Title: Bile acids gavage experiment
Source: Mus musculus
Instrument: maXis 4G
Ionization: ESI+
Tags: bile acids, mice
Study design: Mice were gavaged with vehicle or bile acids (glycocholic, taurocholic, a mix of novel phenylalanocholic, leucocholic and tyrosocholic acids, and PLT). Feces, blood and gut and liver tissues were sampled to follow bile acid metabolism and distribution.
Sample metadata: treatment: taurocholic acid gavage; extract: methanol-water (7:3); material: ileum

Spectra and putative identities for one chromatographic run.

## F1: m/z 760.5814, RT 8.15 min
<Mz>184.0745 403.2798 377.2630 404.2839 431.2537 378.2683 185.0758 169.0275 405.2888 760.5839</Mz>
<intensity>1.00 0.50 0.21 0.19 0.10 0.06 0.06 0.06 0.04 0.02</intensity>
<ann>"C5H15NO4P+" "" "" "" "" "" "" "" "" "C42H83NO8P+ precursor"</ann>
Annotation: Fragments are those of a phosphatidylcholine. Mass fits PC 34:1, C42H82NO8P, as [M+H]+. Only the total of carbons and double bonds is known.

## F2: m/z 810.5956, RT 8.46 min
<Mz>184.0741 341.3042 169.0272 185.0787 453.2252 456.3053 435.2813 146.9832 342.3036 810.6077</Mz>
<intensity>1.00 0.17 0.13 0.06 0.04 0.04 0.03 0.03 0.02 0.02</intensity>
<ann>"C5H15NO4P+" "C21H41O3+" "" "" "" "" "" "" "" "C46H85NO8P+ precursor"</ann>
Annotation: Lipid PC 38:4 (C46H84NO8P, [M+H]+); chains and positions are not fixed.

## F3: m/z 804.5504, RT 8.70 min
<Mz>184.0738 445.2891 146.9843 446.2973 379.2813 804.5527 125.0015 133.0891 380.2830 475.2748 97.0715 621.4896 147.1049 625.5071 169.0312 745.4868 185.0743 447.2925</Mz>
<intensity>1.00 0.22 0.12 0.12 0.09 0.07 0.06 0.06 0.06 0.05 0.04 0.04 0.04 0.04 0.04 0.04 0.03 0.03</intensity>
<ann>"C5H15NO4P+" "C27H42O3P+" "C4H4O4P+" "C27H43O3P+•" "" "C46H79NO8P+ precursor" "" "" "" "" "" "C41H65O4+" "" "" "" "" "" ""</ann>
Annotation: C46H79NO8P+; most likely C46H78NO8P as [M+H]+. No structure assigned. Likely class: Glycerophospholipids.

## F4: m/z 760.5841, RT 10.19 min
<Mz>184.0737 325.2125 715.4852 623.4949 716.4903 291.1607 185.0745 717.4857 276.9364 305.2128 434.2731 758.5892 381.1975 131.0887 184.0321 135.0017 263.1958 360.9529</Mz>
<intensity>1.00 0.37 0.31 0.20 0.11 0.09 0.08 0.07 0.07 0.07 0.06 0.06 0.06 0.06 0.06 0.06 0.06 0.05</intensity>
<ann>"C5H15NO4P+" "C15H34O5P+" "" "" "" "C17H23O4+" "" "" "" "C19H29O3+" "" "" "" "" "" "" "" ""</ann>
Annotation: PC 34:1, C42H82NO8P, [M+H]+; phosphatidylcholine by its class-specific fragments.

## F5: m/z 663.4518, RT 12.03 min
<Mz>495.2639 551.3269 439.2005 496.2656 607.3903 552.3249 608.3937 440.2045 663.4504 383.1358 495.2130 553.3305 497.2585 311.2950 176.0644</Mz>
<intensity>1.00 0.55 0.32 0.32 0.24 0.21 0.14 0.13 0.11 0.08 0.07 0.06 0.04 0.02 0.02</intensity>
<ann>"C30H40O4P+" "C34H48O4P+" "" "" "C38H56O4P+ loss of C4H8" "" "" "" "C42H64O4P+ precursor" "" "" "" "" "" ""</ann>
Annotation: Putatively Tris(2,4-di-tert-butylphenyl)phosphate (C42H63O4P, [M+H]+): CC(C)(C)c1ccc(OP(=O)(Oc2ccc(C(C)(C)C)cc2C(C)(C)C)Oc2ccc(C(C)(C)C)cc2C(C)(C)C)c(C(C)(C)C)c1. Class: Organic acids and derivatives > Organic phosphoric acids and derivatives.

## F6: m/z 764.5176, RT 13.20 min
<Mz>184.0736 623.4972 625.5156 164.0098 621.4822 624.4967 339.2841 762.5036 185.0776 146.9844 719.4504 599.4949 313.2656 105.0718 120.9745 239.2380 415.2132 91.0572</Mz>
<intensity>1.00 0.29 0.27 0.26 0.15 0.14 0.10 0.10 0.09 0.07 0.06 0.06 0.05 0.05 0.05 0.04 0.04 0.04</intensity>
<ann>"C5H15NO4P+" "" "" "" "" "" "" "" "" "C4H4O4P+" "" "" "" "" "" "C16H31O+" "" ""</ann>
Annotation: The ion is C43H75NO8P+.
